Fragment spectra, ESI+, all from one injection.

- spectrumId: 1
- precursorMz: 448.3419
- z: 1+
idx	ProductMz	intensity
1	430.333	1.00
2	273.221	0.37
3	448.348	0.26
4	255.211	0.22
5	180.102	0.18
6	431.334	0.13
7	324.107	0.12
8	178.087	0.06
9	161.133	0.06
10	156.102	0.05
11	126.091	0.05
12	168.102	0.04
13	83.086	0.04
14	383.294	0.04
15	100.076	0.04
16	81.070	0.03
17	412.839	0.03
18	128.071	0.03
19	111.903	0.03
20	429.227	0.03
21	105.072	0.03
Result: Ion formula C27H46NO4+; adduct and structure open. Elutes at 253 s.
Peaks:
448.348 C27H46NO4+ (precursor)
430.333 C27H44NO3+ (H2O lost)
273.221 C19H29O+
255.211 C19H27+
180.102 C10H14NO2+
178.087 C10H12NO2+
168.102 C9H14NO2+
161.133 C12H17+
156.102 C8H14NO2+
126.091 C7H12NO+

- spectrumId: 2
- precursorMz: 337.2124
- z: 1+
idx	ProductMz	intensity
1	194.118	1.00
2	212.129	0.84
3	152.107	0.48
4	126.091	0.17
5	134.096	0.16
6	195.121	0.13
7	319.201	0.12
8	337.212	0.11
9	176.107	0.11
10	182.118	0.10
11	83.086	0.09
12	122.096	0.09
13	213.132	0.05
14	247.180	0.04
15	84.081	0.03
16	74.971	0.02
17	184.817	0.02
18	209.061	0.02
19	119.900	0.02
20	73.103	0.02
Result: Formula C18H28N2O4 ([M+H]+), rings plus double bonds: 6. No structure assigned. Elutes at 223 s.
Peaks:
337.212 C18H29N2O4+ (precursor)
319.201 C18H27N2O3+ (H2O lost)
247.180 C15H23N2O+ (C3H6O3 lost)
212.129 C11H18NO3+
194.118 C11H16NO2+
182.118 C10H16NO2+
176.107 C11H14NO+
152.107 C9H14NO+
134.096 C9H12N+
126.091 C7H12NO+
122.096 C8H12N+
83.086 C6H11+

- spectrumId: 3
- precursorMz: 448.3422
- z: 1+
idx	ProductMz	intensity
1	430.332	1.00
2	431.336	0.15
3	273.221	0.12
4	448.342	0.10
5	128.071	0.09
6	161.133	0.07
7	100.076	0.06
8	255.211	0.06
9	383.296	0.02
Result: Ion formula C27H46NO4+; adduct and structure open. Elutes at 220 s.
Peaks:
448.342 C27H46NO4+ (precursor)
430.332 C27H44NO3+ (H2O lost)
273.221 C19H29O+
255.211 C19H27+
161.133 C12H17+
128.071 C6H10NO2+
100.076 C5H10NO+

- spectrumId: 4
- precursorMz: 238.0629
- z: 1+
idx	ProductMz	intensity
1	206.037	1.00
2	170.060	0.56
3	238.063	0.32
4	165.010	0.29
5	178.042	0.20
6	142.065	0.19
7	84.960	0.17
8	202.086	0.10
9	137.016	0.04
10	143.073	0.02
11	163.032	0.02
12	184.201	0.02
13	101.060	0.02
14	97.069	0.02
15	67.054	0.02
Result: C12H13ClNO2+; most likely C12H12ClNO2 as [M+H]+. No structure assigned. Elutes at 257 s.
Peaks:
238.063 C12H13ClNO2+ (precursor)
206.037 C11H9ClNO+ (CH4O lost)
202.086 C12H12NO2+ (HCl lost)
178.042 C10H9ClN+ (C2H4O2 lost)
170.060 C11H8NO+ (CH5ClO lost)
165.010 C9H6ClO+ (C3H7NO lost)
142.065 C10H8N+ (C2H5ClO2 lost)
137.016 C8H6Cl+

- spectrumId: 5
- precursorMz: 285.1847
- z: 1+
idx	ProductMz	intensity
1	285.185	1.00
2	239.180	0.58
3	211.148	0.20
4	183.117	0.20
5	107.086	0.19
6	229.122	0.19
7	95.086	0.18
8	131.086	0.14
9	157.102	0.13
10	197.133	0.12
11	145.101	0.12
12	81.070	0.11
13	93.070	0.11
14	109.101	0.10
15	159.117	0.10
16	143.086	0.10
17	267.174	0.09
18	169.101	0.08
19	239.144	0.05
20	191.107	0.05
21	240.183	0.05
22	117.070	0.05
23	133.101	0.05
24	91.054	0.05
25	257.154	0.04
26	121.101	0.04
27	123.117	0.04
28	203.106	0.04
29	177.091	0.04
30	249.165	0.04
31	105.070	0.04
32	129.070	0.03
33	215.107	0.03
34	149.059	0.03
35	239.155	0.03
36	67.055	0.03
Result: Ion formula C19H25O2+; adduct and structure open. Elutes at 222 s.
Peaks:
285.185 C19H25O2+ (precursor)
267.174 C19H23O+ (H2O lost)
257.154 C17H21O2+ (C2H4 lost)
249.165 C19H21+ (2 H2O lost)
239.180 C18H23+ (CH2O2 lost)
239.144 C17H19O+ (C2H6O lost)
229.122 C15H17O2+ (C4H8 lost)
215.107 C14H15O2+ (C5H10 lost)
211.148 C16H19+ (C3H6O2 lost)
203.106 C13H15O2+ (C6H10 lost)
197.133 C15H17+ (C4H8O2 lost)
191.107 C12H15O2+ (C7H10 lost)
183.117 C14H15+
177.091 C11H13O2+
169.101 C13H13+
159.117 C12H15+
157.102 C12H13+
149.059 C9H9O2+
145.101 C11H13+
143.086 C11H11+
133.101 C10H13+
131.086 C10H11+
129.070 C10H9+
123.117 C9H15+
121.101 C9H13+
117.070 C9H9+
109.101 C8H13+
107.086 C8H11+
105.070 C8H9+
95.086 C7H11+
93.070 C7H9+
91.054 C7H7+
81.070 C6H9+
67.055 C5H7+

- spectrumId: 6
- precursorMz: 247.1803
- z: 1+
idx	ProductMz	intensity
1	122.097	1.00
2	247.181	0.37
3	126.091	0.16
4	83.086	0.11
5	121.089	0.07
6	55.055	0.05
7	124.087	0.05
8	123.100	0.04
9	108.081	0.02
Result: Ion formula C15H23N2O+; adduct and structure open. Elutes at 245 s.
Peaks:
247.181 C15H23N2O+ (precursor)
126.091 C7H12NO+
122.097 C8H12N+
83.086 C6H11+
55.055 C4H7+

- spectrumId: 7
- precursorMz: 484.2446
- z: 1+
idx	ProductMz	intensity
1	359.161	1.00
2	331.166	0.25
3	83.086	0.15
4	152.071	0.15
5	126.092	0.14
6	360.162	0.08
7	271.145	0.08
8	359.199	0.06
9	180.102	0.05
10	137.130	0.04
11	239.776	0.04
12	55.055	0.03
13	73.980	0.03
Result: Ion formula C26H34N3O6+; adduct and structure open. Elutes at 242 s.
Peaks:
359.199 C20H27N2O4+
359.161 C19H23N2O5+
331.166 C18H23N2O4+
271.145 C16H19N2O2+
180.102 C10H14NO2+
152.071 C8H10NO2+
126.092 C7H12NO+
83.086 C6H11+

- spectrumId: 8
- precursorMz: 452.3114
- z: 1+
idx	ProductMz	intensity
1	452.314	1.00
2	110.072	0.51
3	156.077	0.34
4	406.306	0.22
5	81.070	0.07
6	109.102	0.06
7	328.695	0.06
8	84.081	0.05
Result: C24H42N3O5+; most likely C24H41N3O5 as [M+H]+. No structure assigned. Elutes at 244 s.
Candidates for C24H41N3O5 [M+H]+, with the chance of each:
O=C(O)CCCCCCCCCCCCCCCCC(=O)NC(Cc1cnc[nH]1)C(=O)O (in silico), p=0.12
O=C(CCCCCCCC1OC1CCCCCCCCO)NC(Cc1cnc[nH]1)C(=O)O (in silico), p=0.04
none of these, p=0.84
Peaks:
452.314 C24H42N3O5+ (precursor)
406.306 C23H40N3O3+ (CH2O2 lost)
156.077 C6H10N3O2+
110.072 C5H8N3+
109.102 C8H13+
84.081 C5H10N+
81.070 C6H9+

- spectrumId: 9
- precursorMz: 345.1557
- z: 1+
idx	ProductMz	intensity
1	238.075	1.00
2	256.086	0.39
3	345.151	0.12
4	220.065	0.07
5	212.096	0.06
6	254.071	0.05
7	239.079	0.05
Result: Not annotated. Elutes at 244 s.

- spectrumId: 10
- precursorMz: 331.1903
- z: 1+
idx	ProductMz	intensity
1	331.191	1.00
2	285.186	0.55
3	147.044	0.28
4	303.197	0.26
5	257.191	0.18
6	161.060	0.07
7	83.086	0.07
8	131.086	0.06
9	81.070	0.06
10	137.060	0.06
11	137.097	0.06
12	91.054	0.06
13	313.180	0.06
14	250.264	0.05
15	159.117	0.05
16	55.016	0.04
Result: Ion formula C20H27O4+; adduct and structure open. Elutes at 234 s.
Peaks:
331.191 C20H27O4+ (precursor)
313.180 C20H25O3+ (H2O lost)
303.197 C19H27O3+ (CO lost)
285.186 C19H25O2+ (CH2O2 lost)
257.191 C18H25O+ (C2H2O3 lost)
161.060 C10H9O2+
159.117 C12H15+
147.044 C9H7O2+
137.097 C9H13O+
137.060 C8H9O2+
131.086 C10H11+
91.054 C7H7+
83.086 C6H11+
81.070 C6H9+

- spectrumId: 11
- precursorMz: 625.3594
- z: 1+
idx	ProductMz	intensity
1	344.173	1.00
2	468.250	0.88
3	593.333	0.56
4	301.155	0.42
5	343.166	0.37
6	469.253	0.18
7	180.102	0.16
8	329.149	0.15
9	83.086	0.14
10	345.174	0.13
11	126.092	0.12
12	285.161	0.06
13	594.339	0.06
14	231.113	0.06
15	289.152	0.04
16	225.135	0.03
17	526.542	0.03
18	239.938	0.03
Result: C34H49N4O7+; most likely C34H48N4O7 as [M+H]+. No structure assigned. Elutes at 228 s.
Peaks:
593.333 C33H45N4O6+ (CH4O lost)
468.250 C26H34N3O5+
344.173 C19H24N2O4+•
343.166 C19H23N2O4+
329.149 C18H21N2O4+
301.155 C17H21N2O3+
285.161 C17H21N2O2+
231.113 C13H15N2O2+
180.102 C10H14NO2+
126.092 C7H12NO+
83.086 C6H11+

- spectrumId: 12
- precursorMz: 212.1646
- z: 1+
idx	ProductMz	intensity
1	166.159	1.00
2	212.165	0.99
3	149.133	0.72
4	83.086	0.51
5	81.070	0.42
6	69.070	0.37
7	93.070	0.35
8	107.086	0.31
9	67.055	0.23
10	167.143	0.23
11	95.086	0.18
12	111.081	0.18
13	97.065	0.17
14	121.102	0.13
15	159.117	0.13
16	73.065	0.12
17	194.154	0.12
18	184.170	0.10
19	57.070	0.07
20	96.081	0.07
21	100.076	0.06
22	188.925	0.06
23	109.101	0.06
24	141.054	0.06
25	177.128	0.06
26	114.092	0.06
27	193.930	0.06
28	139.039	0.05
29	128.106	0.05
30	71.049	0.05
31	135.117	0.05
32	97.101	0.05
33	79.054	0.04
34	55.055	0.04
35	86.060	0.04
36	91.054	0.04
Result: Ion formula C12H22NO2+; adduct and structure open. Elutes at 235 s.
Candidates, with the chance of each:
azacyclotridecane-2,13-dione, O=C1CCCCCCCCCCC(=O)N1 as [M+H]+, p=0.16
12-amino-12-oxododecanoic acid, NC(=O)CCCCCCCCCCC(=O)O as [M+H-H2O]+ (in silico), p=0.09
none of these, p=0.75
Peaks:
212.165 C12H22NO2+ (precursor)
194.154 C12H20NO+ (H2O lost)
184.170 C11H22NO+ (CO lost)
177.128 C12H17O+ (H2O + NH3 lost)
167.143 C11H19O+ (CH3NO lost)
166.159 C11H20N+ (CH2O2 lost)
159.117 C12H15+ (2 H2O + NH3 lost)
149.133 C11H17+ (CH5NO2 lost)
135.117 C10H15+ (C2H7NO2 lost)
128.106 C7H14NO+ (C5H8O lost)
121.102 C9H13+ (C3H9NO2 lost)
114.092 C6H12NO+ (C6H10O lost)
111.081 C7H11O+
109.101 C8H13+
107.086 C8H11+
100.076 C5H10NO+
97.101 C7H13+
97.065 C6H9O+
96.081 C6H10N+
95.086 C7H11+
93.070 C7H9+
86.060 C4H8NO+
83.086 C6H11+
81.070 C6H9+
79.054 C6H7+
73.065 C4H9O+
71.049 C4H7O+
69.070 C5H9+
67.055 C5H7+
57.070 C4H9+
55.055 C4H7+

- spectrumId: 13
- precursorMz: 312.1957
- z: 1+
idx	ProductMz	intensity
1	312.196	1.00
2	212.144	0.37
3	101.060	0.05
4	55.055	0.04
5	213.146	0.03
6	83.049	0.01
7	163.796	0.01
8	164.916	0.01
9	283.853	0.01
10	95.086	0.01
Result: Ion formula C20H26NO2+; adduct and structure open. Elutes at 234 s.
Peaks:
312.196 C20H26NO2+ (precursor)
212.144 C15H18N+
101.060 C5H9O2+
55.055 C4H7+

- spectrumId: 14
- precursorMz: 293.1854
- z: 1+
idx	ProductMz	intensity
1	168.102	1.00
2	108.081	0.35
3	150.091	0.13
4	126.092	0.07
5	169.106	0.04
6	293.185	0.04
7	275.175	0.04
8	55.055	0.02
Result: Ion formula C16H25N2O3+; adduct and structure open. Elutes at 228 s.
Peaks:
293.185 C16H25N2O3+ (precursor)
168.102 C9H14NO2+
150.091 C9H12NO+
126.092 C7H12NO+
108.081 C7H10N+

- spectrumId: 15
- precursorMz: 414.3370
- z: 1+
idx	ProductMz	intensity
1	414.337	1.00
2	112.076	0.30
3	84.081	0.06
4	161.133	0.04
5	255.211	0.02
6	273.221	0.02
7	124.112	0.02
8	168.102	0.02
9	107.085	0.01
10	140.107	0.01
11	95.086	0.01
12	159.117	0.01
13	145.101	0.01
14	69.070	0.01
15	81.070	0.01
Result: C27H44NO2+; most likely C27H43NO2 as [M+H]+. No structure assigned. Elutes at 248 s.
Candidates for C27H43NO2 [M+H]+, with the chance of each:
CC1=C2CC3C(CCC4CC(O)CCC43C)C2CCC12OC1CC(C)CNC1C2C, p=0.20
CC1C=CC2(NC1)OC1CC3C4CCC5CC(O)CCC5(C)C4CCC3(C)C1C2C (in silico), p=0.10
CC1CN=C(C(=O)C(C)C2CCC3C4CCC5CC(O)CCC5(C)C4CCC23C)C1, p=0.03
none of these, p=0.67
Peaks:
414.337 C27H44NO2+ (precursor)
273.221 C19H29O+
255.211 C19H27+
168.102 C9H14NO2+
161.133 C12H17+
124.112 C8H14N+
112.076 C6H10NO+
84.081 C5H10N+

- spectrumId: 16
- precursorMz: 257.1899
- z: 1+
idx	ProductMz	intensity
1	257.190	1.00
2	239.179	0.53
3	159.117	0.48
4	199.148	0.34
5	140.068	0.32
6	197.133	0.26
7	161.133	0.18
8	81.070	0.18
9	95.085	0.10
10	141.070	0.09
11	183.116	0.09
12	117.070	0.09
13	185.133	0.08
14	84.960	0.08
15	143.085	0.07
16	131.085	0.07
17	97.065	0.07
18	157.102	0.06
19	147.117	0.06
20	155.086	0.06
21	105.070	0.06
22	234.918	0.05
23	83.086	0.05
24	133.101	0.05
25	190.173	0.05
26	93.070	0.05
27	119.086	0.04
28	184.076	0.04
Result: Ion formula C18H25O+; adduct and structure open. Co-elutes with scan 10, which gives this ion as a fragment: possibly formed in the source. Elutes at 237 s.
Peaks:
257.190 C18H25O+ (precursor)
239.179 C18H23+ (H2O lost)
199.148 C15H19+ (C3H6O lost)
197.133 C15H17+ (C3H8O lost)
185.133 C14H17+ (C4H8O lost)
183.116 C14H15+ (C4H10O lost)
161.133 C12H17+ (C6H8O lost)
159.117 C12H15+ (C6H10O lost)
157.102 C12H13+
155.086 C12H11+
147.117 C11H15+
143.085 C11H11+
133.101 C10H13+
131.085 C10H11+
119.086 C9H11+
117.070 C9H9+
105.070 C8H9+
97.065 C6H9O+
95.085 C7H11+
93.070 C7H9+
83.086 C6H11+
81.070 C6H9+

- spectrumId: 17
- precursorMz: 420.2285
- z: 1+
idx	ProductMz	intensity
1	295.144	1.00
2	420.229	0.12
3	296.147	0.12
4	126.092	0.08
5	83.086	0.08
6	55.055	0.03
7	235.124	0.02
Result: C25H30N3O3+; most likely C25H29N3O3 as [M+H]+. No structure assigned. Elutes at 226 s.
Peaks:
420.229 C25H30N3O3+ (precursor)
295.144 C18H19N2O2+
126.092 C7H12NO+
83.086 C6H11+

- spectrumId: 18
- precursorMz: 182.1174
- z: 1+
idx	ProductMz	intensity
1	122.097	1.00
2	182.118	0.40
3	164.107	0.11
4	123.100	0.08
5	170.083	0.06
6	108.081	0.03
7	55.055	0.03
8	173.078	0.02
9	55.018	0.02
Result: C10H16NO2+; most likely C10H15NO2 as [M+H]+. No structure assigned. Elutes at 244 s.
Peaks:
182.118 C10H16NO2+ (precursor)
164.107 C10H14NO+ (H2O lost)
122.097 C8H12N+ (C2H4O2 lost)

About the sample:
Species: Homo sapiens
Mass spectrometer: Q Exactive
This injection: material: feces; method: C18 RP-UHPLC Q Exactive positive
Project: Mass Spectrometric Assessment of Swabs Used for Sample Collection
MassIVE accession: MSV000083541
